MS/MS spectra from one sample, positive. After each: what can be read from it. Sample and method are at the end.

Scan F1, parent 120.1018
m/z: 56.0503 Int.: 0.49 = C3H6N+
m/z: 74.0607 Int.: 1.00 = C3H8NO+
m/z: 84.0450 Int.: 0.03
m/z: 102.0552 Int.: 0.30
Annotation: Ion C5H14NO2+, likely [M+H]+ of C5H13NO2; structure open. It comes off at 1.9 min.
Structure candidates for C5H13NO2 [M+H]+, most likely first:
2-(ethylamino)propane-1,1-diol, CCNC(C)C(O)O, p=0.35
something else, p=0.65

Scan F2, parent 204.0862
m/z: 60.0452 Int.: 0.03
m/z: 84.0450 Int.: 0.15 = C4H6NO+
m/z: 96.0448 Int.: 0.10 = C5H6NO+
m/z: 97.0288 Int.: 0.04 = C5H5O2+
m/z: 98.0604 Int.: 0.09 = C5H8NO+
m/z: 109.0286 Int.: 0.04
m/z: 126.0549 Int.: 0.38 = C6H8NO2+
m/z: 138.0547 Int.: 1.00 = C7H8NO2+
m/z: 144.0653 Int.: 0.35 = C6H10NO3+
m/z: 168.0652 Int.: 0.15 = C8H10NO3+
m/z: 186.0757 Int.: 0.09 = C8H12NO4+
m/z: 204.0863 Int.: 0.06 = C8H14NO5+ (precursor)
Annotation: The ion is C8H14NO5+. Likely class: Organooxygen compounds. It comes off at 1.9 min.

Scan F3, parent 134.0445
m/z: 58.0660 Int.: 0.04
m/z: 70.0659 Int.: 0.03
m/z: 74.0243 Int.: 1.00 = C2H4NO2+
m/z: 88.0221 Int.: 0.13
m/z: 88.0398 Int.: 0.69 = C3H6NO2+
m/z: 88.0762 Int.: 0.06
m/z: 98.0968 Int.: 0.32
m/z: 116.0343 Int.: 0.09 = C4H6NO3+
m/z: 116.1071 Int.: 0.12
m/z: 134.0446 Int.: 0.07 = C4H8NO4+ (precursor)
Annotation: Best structure, with high confidence: Aspartic acid, NC(CC(=O)O)C(=O)O (C4H7NO4, [M+H]+). It comes off at 1.9 min.
Structure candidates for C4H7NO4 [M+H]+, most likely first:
Aspartic acid, NC(CC(=O)O)C(=O)O, p=0.93
something else, p=0.07

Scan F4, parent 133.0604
m/z: 55.0187 Int.: 0.55 = C3H3O+
m/z: 57.0344 Int.: 1.00 = C3H5O+
m/z: 58.0659 Int.: 0.24 = C3H8N+
m/z: 59.0500 Int.: 0.14 = C3H7O+
m/z: 59.0693 Int.: 0.26
m/z: 59.0738 Int.: 0.29
m/z: 60.0771 Int.: 0.26
m/z: 61.0293 Int.: 0.34 = C2H5O2+
m/z: 69.0342 Int.: 0.73
m/z: 70.0658 Int.: 0.56
m/z: 71.0134 Int.: 0.25 = C3H3O2+
m/z: 73.0291 Int.: 0.99 = C3H5O2+
m/z: 85.0288 Int.: 0.45
m/z: 87.0446 Int.: 0.13
m/z: 97.0290 Int.: 0.24
m/z: 103.0244 Int.: 0.15
m/z: 103.0319 Int.: 0.15
m/z: 116.0703 Int.: 0.29
Annotation: The ion is C4H9N2O3+. It comes off at 1.9 min.

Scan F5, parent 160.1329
m/z: 55.0551 Int.: 0.08 = C4H7+
m/z: 59.0500 Int.: 0.01
m/z: 60.0816 Int.: 0.22 = C3H10N+
m/z: 83.0497 Int.: 0.05 = C5H7O+
m/z: 101.0600 Int.: 0.35 = C5H9O2+
m/z: 102.0553 Int.: 0.03 = C4H8NO2+
m/z: 160.1329 Int.: 1.00 = C8H18NO2+ (precursor)
Annotation: The ion is C8H18NO2+. It comes off at 2.0 min.

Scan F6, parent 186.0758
m/z: 60.0452 Int.: 0.05 = C2H6NO+
m/z: 70.0658 Int.: 0.09 = C4H8N+
m/z: 84.0450 Int.: 0.08 = C4H6NO+
m/z: 84.0815 Int.: 0.09 = C5H10N+
m/z: 86.0971 Int.: 0.07 = C5H12N+
m/z: 96.0448 Int.: 0.15 = C5H6NO+
m/z: 98.0605 Int.: 0.18 = C5H8NO+
m/z: 109.0290 Int.: 0.07 = C6H5O2+
m/z: 126.0551 Int.: 0.37 = C6H8NO2+
m/z: 127.0392 Int.: 0.06 = C6H7O3+
m/z: 129.1025 Int.: 0.06
m/z: 138.0548 Int.: 1.00 = C7H8NO2+
m/z: 140.0708 Int.: 0.12 = C7H10NO2+
m/z: 144.0655 Int.: 0.50 = C6H10NO3+
m/z: 168.0654 Int.: 0.13 = C8H10NO3+
m/z: 168.1019 Int.: 0.07
m/z: 170.1362 Int.: 0.05
m/z: 186.0755 Int.: 0.16 = C8H12NO4+ (precursor)
Annotation: The ion is C8H12NO4+. It comes off at 2.0 min.
Structure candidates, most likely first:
N-acetylglucosamine, CC(=O)NC1C(O)OC(CO)C(O)C1O as [M+H-2H2O]+, p=0.30
N-Acetyl-D-Mannosamine, CC(=O)NC(C=O)C(O)C(O)C(O)CO as [M+H-2H2O]+, p=0.13
CC(=O)NC1C2OCC(O2)C(O)C1O as [M+H-H2O]+, p=0.09
2-Acetamidoglucal, CC(=O)NC1=COC(CO)C(O)C1O as [M+H-H2O]+, p=0.08
CC(=O)NC1=CC(O)C(CO)OC1O as [M+H-H2O]+, p=0.06
something else, p=0.34

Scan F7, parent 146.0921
m/z: 60.0564 Int.: 0.11
m/z: 86.0606 Int.: 0.29 = C4H8NO+
m/z: 87.0445 Int.: 0.47 = C4H7O2+ from *CCCC(=O)O
m/z: 104.0708 Int.: 0.15 = C4H10NO2+
m/z: 111.0554 Int.: 0.06 = C5H7N2O+
m/z: 128.0817 Int.: 0.11 = C5H10N3O+
m/z: 129.0657 Int.: 0.03 = C5H9N2O2+
m/z: 146.0921 Int.: 1.00 = C5H12N3O2+ (precursor)
Annotation: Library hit: 4-guanidinobutanoic acid; C5H11N3O2; [M+H]+; N=C(N)NCCCC(=O)O. It comes off at 2.0 min.

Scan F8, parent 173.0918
m/z: 70.0659 Int.: 0.24 = C4H8N+
m/z: 116.0707 Int.: 1.00 = C5H10NO2+
m/z: 127.0866 Int.: 0.07 = C6H11N2O+
m/z: 173.0918 Int.: 0.25 = C7H13N2O3+ (precursor)
Annotation: Glycyl-L-proline, NCC(=O)N1CCCC1C(=O)O or a close isomer (C7H12N2O3, [M+H]+). It comes off at 2.0 min.
Structure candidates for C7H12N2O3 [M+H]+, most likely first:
Glycyl-L-proline, NCC(=O)N1CCCC1C(=O)O, p=0.90
something else, p=0.10

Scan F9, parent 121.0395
m/z: 66.0344 Int.: 0.01 = C4H4N+
m/z: 72.0815 Int.: 0.03
m/z: 73.0848 Int.: 0.12
m/z: 75.0639 Int.: 0.01
m/z: 93.0452 Int.: 0.29 = C5H5N2+
m/z: 121.0396 Int.: 1.00 = C6H5N2O+ (precursor)
Annotation: Best structure, with high confidence: Urocanic acid, O=C(O)C=Cc1cnc[nH]1 (C6H6N2O2, [M+H-H2O]+). It comes off at 2.0 min.
Structure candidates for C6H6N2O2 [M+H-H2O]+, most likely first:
Urocanic acid, O=C(O)C=Cc1cnc[nH]1, p=0.92
something else, p=0.08

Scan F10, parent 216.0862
m/z: 82.0657 Int.: 0.27 = C5H8N+
m/z: 124.0756 Int.: 0.17 = C7H10NO+
m/z: 128.0705 Int.: 1.00 = C6H10NO2+
m/z: 170.0808 Int.: 0.07 = C8H12NO3+
m/z: 198.0755 Int.: 0.03
m/z: 216.0862 Int.: 0.36 = C9H14NO5+ (precursor)
Annotation: The ion is C9H14NO5+. Likely class: Carboxylic acids and derivatives. It comes off at 2.1 min.

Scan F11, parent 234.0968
m/z: 72.0816 Int.: 0.11 = C4H10N+
m/z: 73.0847 Int.: 0.04
m/z: 74.0244 Int.: 0.13 = C2H4NO2+
m/z: 82.0657 Int.: 0.19 = C5H8N+
m/z: 88.0398 Int.: 0.09 = C3H6NO2+
m/z: 89.0476 Int.: 0.06
m/z: 105.9785 Int.: 0.04
m/z: 124.0755 Int.: 0.14 = C7H10NO+
m/z: 128.0705 Int.: 1.00 = C6H10NO2+
m/z: 151.9833 Int.: 0.04
m/z: 152.9908 Int.: 0.23
m/z: 170.0804 Int.: 0.10
m/z: 188.0913 Int.: 0.07 = C8H14NO4+
m/z: 198.0746 Int.: 0.08
m/z: 216.0864 Int.: 0.58 = C9H14NO5+
m/z: 234.0968 Int.: 0.50 = C9H16NO6+ (precursor)
Annotation: Ion C9H16NO6+, likely [M+H]+ of C9H15NO6; structure open. It comes off at 2.1 min.
Structure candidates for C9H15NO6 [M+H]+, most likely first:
2-[(1-carboxy-2-methylpropyl)amino]butanedioic acid, CC(C)C(NC(CC(=O)O)C(=O)O)C(=O)O, p=0.35
2-[[(1S)-1-carboxyethyl]amino]hexanedioic acid, CC(NC(CCCC(=O)O)C(=O)O)C(=O)O, p=0.08
something else, p=0.57

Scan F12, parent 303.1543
m/z: 71.0499 Int.: 0.22 = C4H7O+
m/z: 72.0814 Int.: 0.19 = C4H10N+
m/z: 98.0602 Int.: 0.38 = C5H8NO+
m/z: 99.0444 Int.: 0.32 = C5H7O2+
m/z: 116.0705 Int.: 0.21 = C5H10NO2+
m/z: 130.0495 Int.: 0.08 = C5H8NO3+
m/z: 133.0602 Int.: 0.09 = C4H9N2O3+
m/z: 143.1175 Int.: 0.13 = C7H15N2O+
m/z: 147.0762 Int.: 0.05 = C5H11N2O3+
m/z: 170.0440 Int.: 0.05
m/z: 171.1125 Int.: 0.05 = C8H15N2O2+
m/z: 176.0698 Int.: 0.11
m/z: 188.0912 Int.: 0.11 = C8H14NO4+
m/z: 190.0857 Int.: 0.04 = C11H12NO2+
m/z: 218.0808 Int.: 0.05 = C12H12NO3+
m/z: 235.1068 Int.: 0.13
m/z: 250.1063 Int.: 0.11
m/z: 303.1541 Int.: 1.00 = C13H23N2O6+ (precursor)
Annotation: The ion is C13H23N2O6+. It comes off at 2.1 min.
Structure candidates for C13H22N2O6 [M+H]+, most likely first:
Mycosporine glutaminol, COC1=C(NC(CO)CCC(N)=O)CC(O)(CO)CC1=O, p=0.18
something else, p=0.82

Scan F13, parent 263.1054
m/z: 56.0503 Int.: 0.22 = C3H6N+
m/z: 61.9341 Int.: 0.05
m/z: 62.9847 Int.: 0.05
m/z: 70.0658 Int.: 0.14 = C4H8N+
m/z: 125.0706 Int.: 0.32 = C6H9N2O+
m/z: 170.0771 Int.: 0.09
m/z: 170.1436 Int.: 0.08
m/z: 171.0758 Int.: 0.37 = C7H11N2O3+
m/z: 181.0604 Int.: 0.09 = C8H9N2O3+
m/z: 181.0965 Int.: 0.36
m/z: 199.1073 Int.: 1.00 = C9H15N2O3+
m/z: 205.7866 Int.: 0.06
m/z: 263.1055 Int.: 0.23 = C10H19N2O4S+ (precursor)
Annotation: Ion C10H19N2O4S+, likely [M+H]+ of C10H18N2O4S; structure open. It comes off at 2.1 min.
Structure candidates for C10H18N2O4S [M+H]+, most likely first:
CS(=O)CCC(N)C(=O)N1CCCC1C(=O)O (in silico), p=0.15
something else, p=0.85

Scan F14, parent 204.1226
m/z: 60.0816 Int.: 0.14 = C3H10N+
m/z: 85.0289 Int.: 1.00 = C4H5O2+
m/z: 144.1016 Int.: 0.04
m/z: 145.0492 Int.: 0.17 = C6H9O4+
m/z: 204.1227 Int.: 0.56 = C9H18NO4+ (precursor)
Annotation: The ion is C9H18NO4+. It comes off at 2.1 min.

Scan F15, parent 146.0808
m/z: 55.0551 Int.: 0.08 = C4H7+
m/z: 56.0503 Int.: 0.04
m/z: 74.0607 Int.: 0.05 = C3H8NO+
m/z: 82.0657 Int.: 0.42 = C5H8N+
m/z: 83.0497 Int.: 0.10 = C5H7O+
m/z: 100.0759 Int.: 0.09 = C5H10NO+
m/z: 111.0441 Int.: 0.06 = C6H7O2+
m/z: 128.0704 Int.: 1.00 = C6H10NO2+
m/z: 129.0544 Int.: 0.11 = C6H9O3+
m/z: 146.0808 Int.: 0.10 = C6H12NO3+ (precursor)
Annotation: Ion C6H12NO3+, likely [M+H]+ of C6H11NO3; structure open. It comes off at 2.2 min.
Structure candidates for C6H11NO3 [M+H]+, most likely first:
5-oxo-norleucine, CC(=O)CCC(N)C(=O)O, p=0.10
Allysine, NC(CCCC=O)C(=O)O, p=0.05
something else, p=0.85

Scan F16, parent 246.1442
m/z: 69.0706 Int.: 0.06 = C5H9+
m/z: 70.0658 Int.: 0.04
m/z: 72.0815 Int.: 0.04
m/z: 84.0448 Int.: 0.05 = C4H6NO+
m/z: 84.0814 Int.: 0.04 = C5H10N+
m/z: 86.0969 Int.: 1.00 = C5H12N+
m/z: 87.0557 Int.: 0.04 = C3H7N2O+
m/z: 116.0707 Int.: 0.07 = C5H10NO2+
m/z: 117.0741 Int.: 0.08
m/z: 133.0605 Int.: 0.36 = C4H9N2O3+
m/z: 147.1125 Int.: 0.04 = C6H15N2O2+
m/z: 228.1053 Int.: 0.13
m/z: 229.1178 Int.: 0.06 = C10H17N2O4+
m/z: 246.1442 Int.: 0.08 = C10H20N3O4+ (precursor)
Annotation: Ion C10H20N3O4+, likely [M+H]+ of C10H19N3O4; structure open. It comes off at 2.2 min.
Structure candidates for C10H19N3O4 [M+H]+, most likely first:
Ile-Asn, CCC(C)C(N)C(=O)NC(CC(N)=O)C(=O)O, p=0.21
something else, p=0.79

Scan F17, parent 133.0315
m/z: 57.0343 Int.: 0.03
m/z: 58.9958 Int.: 0.05 = C2H3S+
m/z: 61.0114 Int.: 0.52 = C2H5S+
m/z: 74.9905 Int.: 0.04
m/z: 75.0269 Int.: 0.04 = C3H7S+
m/z: 77.0061 Int.: 0.03
m/z: 85.0111 Int.: 0.05 = C4H5S+
m/z: 85.0288 Int.: 0.14 = C4H5O2+
m/z: 87.0267 Int.: 1.00 = C4H7S+
m/z: 105.0006 Int.: 0.06 = C3H5O2S+
m/z: 105.0370 Int.: 0.06 = C4H9OS+
m/z: 133.0314 Int.: 0.64 = C5H9O2S+ (precursor)
Annotation: The ion is C5H9O2S+. May be an in-source fragment. It comes off at 2.2 min.

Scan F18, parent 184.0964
m/z: 56.0503 Int.: 0.07 = C3H6N+
m/z: 70.0659 Int.: 0.05 = C4H8N+
m/z: 84.0450 Int.: 0.87 = C4H6NO+
m/z: 84.0813 Int.: 0.71 = C5H10N+
m/z: 86.0969 Int.: 0.61 = C5H12N+
m/z: 100.0760 Int.: 0.15 = C5H10NO+
m/z: 126.0549 Int.: 0.04 = C6H8NO2+
m/z: 128.0706 Int.: 1.00 = C6H10NO2+
m/z: 129.0658 Int.: 0.06
m/z: 129.1018 Int.: 0.19
m/z: 130.0861 Int.: 0.46 = C6H12NO2+
m/z: 138.0547 Int.: 0.09 = C7H8NO2+
m/z: 140.0702 Int.: 0.05 = C7H10NO2+
m/z: 147.1125 Int.: 0.23
m/z: 170.0711 Int.: 0.04
m/z: 179.0688 Int.: 0.04
Annotation: The ion is C9H14NO3+. It comes off at 2.2 min.

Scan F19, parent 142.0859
m/z: 68.0502 Int.: 0.10 = C4H6N+
m/z: 72.9378 Int.: 0.01
m/z: 96.0811 Int.: 0.38 = C6H10N+
m/z: 113.9638 Int.: 0.03
m/z: 131.9740 Int.: 0.03
m/z: 142.0860 Int.: 1.00 = C7H12NO2+ (precursor)
Annotation: The ion is C7H12NO2+. Likely class: Carboxylic acids and derivatives. May be an in-source fragment. It comes off at 2.2 min.

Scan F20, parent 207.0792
m/z: 56.0503 Int.: 0.42 = C3H6N+
m/z: 60.0452 Int.: 0.05 = C2H6NO+
m/z: 61.0115 Int.: 0.16 = C2H5S+
m/z: 68.0502 Int.: 0.04 = C4H6N+
m/z: 72.0815 Int.: 0.04 = C4H10N+
m/z: 74.0607 Int.: 0.05 = C3H8NO+
m/z: 84.0451 Int.: 0.03 = C4H6NO+
m/z: 86.0969 Int.: 0.06 = C5H12N+
m/z: 102.0552 Int.: 0.08 = C4H8NO2+
m/z: 104.0531 Int.: 1.00 = C4H10NS+
m/z: 113.0711 Int.: 0.57 = C5H9N2O+
m/z: 129.1024 Int.: 0.03 = C6H13N2O+
m/z: 133.0315 Int.: 0.33 = C5H9O2S+ from *C(CCSC)C(=O)O
m/z: 150.0581 Int.: 0.85 = C5H12NO2S+ from *NC(CCSC)C(=O)O
m/z: 159.0762 Int.: 0.46 = C6H11N2O3+
m/z: 161.0734 Int.: 0.12
m/z: 207.0783 Int.: 0.08 = C7H15N2O3S+ (precursor)
Annotation: Glycyl-dl-methionine, C7H14N2O3S, [M+H]+, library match (level 2). SMILES CSCCC(NC(=O)CN)C(=O)O. It comes off at 2.3 min.

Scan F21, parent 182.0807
m/z: 91.0546 Int.: 0.09 = C7H7+
m/z: 95.0495 Int.: 0.04
m/z: 119.0491 Int.: 0.24 = C8H7O+
m/z: 123.0440 Int.: 0.38 = C7H7O2+
m/z: 136.0754 Int.: 1.00 = C8H10NO+
m/z: 147.0437 Int.: 0.17 = C9H7O2+
m/z: 165.0543 Int.: 0.44 = C9H9O3+
m/z: 182.0808 Int.: 0.06 = C9H12NO3+ (precursor)
Annotation: The ion is C9H12NO3+. May be an in-source fragment. It comes off at 2.3 min.

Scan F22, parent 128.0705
m/z: 55.0551 Int.: 0.06 = C4H7+
m/z: 70.0660 Int.: 0.05 = C4H8N+
m/z: 82.0657 Int.: 1.00 = C5H8N+
m/z: 100.0759 Int.: 0.07 = C5H10NO+
m/z: 111.0272 Int.: 0.07
m/z: 128.0704 Int.: 0.68 = C6H10NO2+ (precursor)
Annotation: The ion is C6H10NO2+. It comes off at 2.4 min.
Structure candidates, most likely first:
O=C(O)C1=NCCCC1 as [M+H]+, p=0.16
Isoguvacine, O=C(O)C1=CCNCC1 as [M+H]+, p=0.07
O=C(O)C1CCC(O)CN1 as [M+H-H2O]+, p=0.04
4-Methylene-proline, C=C1CNC(C(=O)O)C1 as [M+H]+, p=0.04
something else, p=0.69

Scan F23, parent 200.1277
m/z: 72.9377 Int.: 0.04
m/z: 82.0657 Int.: 0.11 = C5H8N+
m/z: 113.8605 Int.: 0.03
m/z: 113.9639 Int.: 0.28
m/z: 128.0705 Int.: 1.00 = C6H10NO2+
m/z: 131.9741 Int.: 0.24
m/z: 154.1224 Int.: 0.08 = C9H16NO+
m/z: 200.1274 Int.: 0.19 = C10H18NO3+ (precursor)
Annotation: The ion is C10H18NO3+. It comes off at 2.4 min.

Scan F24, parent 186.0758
m/z: 82.0657 Int.: 0.15 = C5H8N+
m/z: 128.0705 Int.: 1.00 = C6H10NO2+
m/z: 140.1067 Int.: 0.04
Annotation: The ion is C8H12NO4+. It comes off at 2.4 min.

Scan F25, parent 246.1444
m/z: 72.0815 Int.: 0.46 = C4H10N+
m/z: 83.0609 Int.: 0.40 = C4H7N2+
m/z: 84.0450 Int.: 0.40 = C4H6NO+
m/z: 101.0713 Int.: 0.08 = C4H9N2O+
m/z: 117.0743 Int.: 0.03
m/z: 118.0865 Int.: 0.28 = C5H12NO2+
m/z: 138.0910 Int.: 0.05 = C8H12NO+
m/z: 155.1171 Int.: 0.03
m/z: 170.0676 Int.: 0.05
m/z: 182.1282 Int.: 0.17 = C9H16N3O+
m/z: 183.1125 Int.: 0.59 = C9H15N2O2+
m/z: 184.0971 Int.: 0.03
m/z: 211.1078 Int.: 0.05 = C10H15N2O3+
m/z: 213.0427 Int.: 0.03
m/z: 227.1030 Int.: 0.03
m/z: 228.1339 Int.: 1.00 = C10H18N3O3+
m/z: 229.1180 Int.: 0.44 = C10H17N2O4+
m/z: 246.1456 Int.: 0.04 = C10H20N3O4+ (precursor)
Annotation: Ion C10H20N3O4+, likely [M+H]+ of C10H19N3O4; structure open. It comes off at 2.7 min.
Structure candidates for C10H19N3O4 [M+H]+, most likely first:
Glutaminyl-Valine, CC(C)C(NC(=O)C(N)CCC(N)=O)C(=O)O, p=0.45
something else, p=0.55

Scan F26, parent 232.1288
m/z: 68.0981 Int.: 0.05
m/z: 72.0815 Int.: 0.17 = C4H10N+
m/z: 87.0559 Int.: 0.43 = C3H7N2O+
m/z: 98.0243 Int.: 0.09 = C4H4NO2+
m/z: 99.0922 Int.: 0.13 = C5H11N2+
m/z: 110.0239 Int.: 0.10 = C5H4NO2+
m/z: 118.0863 Int.: 0.08 = C5H12NO2+
m/z: 127.0864 Int.: 0.55 = C6H11N2O+
m/z: 152.0704 Int.: 1.00 = C8H10NO2+
m/z: 169.0973 Int.: 0.08 = C8H13N2O2+
m/z: 170.0738 Int.: 0.07
m/z: 170.1321 Int.: 0.06
m/z: 173.0919 Int.: 0.47 = C7H13N2O3+
m/z: 186.1232 Int.: 0.19 = C8H16N3O2+
m/z: 198.0758 Int.: 0.94
m/z: 214.1178 Int.: 0.06
m/z: 215.1022 Int.: 0.55 = C9H15N2O4+
m/z: 232.1297 Int.: 0.11 = C9H18N3O4+ (precursor)
Annotation: Ion C9H18N3O4+, likely [M+H]+ of C9H17N3O4; structure open. It comes off at 2.7 min.
Structure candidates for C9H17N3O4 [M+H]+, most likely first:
Asn-Val, CC(C)C(NC(=O)C(N)CC(N)=O)C(=O)O, p=0.32
something else, p=0.68

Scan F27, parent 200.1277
m/z: 59.0009 Int.: 0.04
m/z: 72.9379 Int.: 0.10
m/z: 74.0602 Int.: 0.05 = C3H8NO+
m/z: 82.0658 Int.: 0.10 = C5H8N+
m/z: 90.9483 Int.: 0.06
m/z: 113.9640 Int.: 0.25
m/z: 128.0705 Int.: 1.00 = C6H10NO2+
m/z: 131.9739 Int.: 0.25
m/z: 151.8175 Int.: 0.05
m/z: 162.0293 Int.: 0.05
m/z: 170.0694 Int.: 0.07
m/z: 170.1326 Int.: 0.07
m/z: 200.1275 Int.: 0.17 = C10H18NO3+ (precursor)
Annotation: The ion is C10H18NO3+. It comes off at 2.9 min.

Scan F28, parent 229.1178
m/z: 56.9657 Int.: 0.06
m/z: 58.9207 Int.: 0.06
m/z: 72.0815 Int.: 0.71 = C4H10N+
m/z: 84.0450 Int.: 0.91 = C4H6NO+
m/z: 92.0343 Int.: 0.07 = C2H6NO3+
m/z: 113.0346 Int.: 0.15 = C4H5N2O2+
m/z: 118.0862 Int.: 0.60 = C5H12NO2+
m/z: 142.0861 Int.: 0.12 = C7H12NO2+
m/z: 171.0761 Int.: 0.07 = C7H11N2O3+
m/z: 183.1124 Int.: 1.00 = C9H15N2O2+
m/z: 229.1186 Int.: 0.14 = C10H17N2O4+ (precursor)
Annotation: The ion is C10H17N2O4+. It comes off at 2.9 min.
Structure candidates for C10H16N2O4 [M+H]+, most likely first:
Pyroglutamylvaline, CC(C)C(NC(=O)C1CCC(=O)N1)C(=O)O, p=0.29
3-(3,6-dioxo-5-propan-2-ylpiperazin-2-yl)propanoic acid, CC(C)C1NC(=O)C(CCC(=O)O)NC1=O, p=0.07
something else, p=0.64

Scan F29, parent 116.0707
m/z: 70.0659 Int.: 1.00 = C4H8N+
m/z: 74.0243 Int.: 0.04 = C2H4NO2+
m/z: 74.9382 Int.: 0.13
m/z: 92.9486 Int.: 0.13
m/z: 93.0369 Int.: 0.14
m/z: 110.9584 Int.: 0.06
m/z: 116.0707 Int.: 0.42 = C5H10NO2+ (precursor)
Annotation: Ion C5H10NO2+, likely [M+H]+ of C5H9NO2; structure open. It comes off at 3.4 min.
Structure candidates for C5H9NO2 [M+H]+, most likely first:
Proline, O=C(O)C1CCCN1, p=0.39
something else, p=0.61

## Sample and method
Acquired on: Q Exactive
Material: sewage sludge
Method: iterative inclusion list acquisition
Data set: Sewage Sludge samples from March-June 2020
